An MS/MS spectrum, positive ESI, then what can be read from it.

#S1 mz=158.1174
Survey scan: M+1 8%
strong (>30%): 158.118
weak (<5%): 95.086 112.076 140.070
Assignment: Composition C8H16NO2+; not identified further. Elutes at 3.9 min. Energy setting: 35.
Peaks:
158.118 = precursor
112.076 = C6H10NO+ (loss of C2H6O)
95.086 = C7H11+ (loss of CH5NO2)

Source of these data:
Source: Mus musculus
Instrument: Thermo Q Exactive Orbitrap
Sample: treatment: 13C-glucose infusion of dam for 3 hours; material: fetal brain; health: normal pregnancy (euglycemic); time: embryonic day 10; genotype: wild type dam
Study: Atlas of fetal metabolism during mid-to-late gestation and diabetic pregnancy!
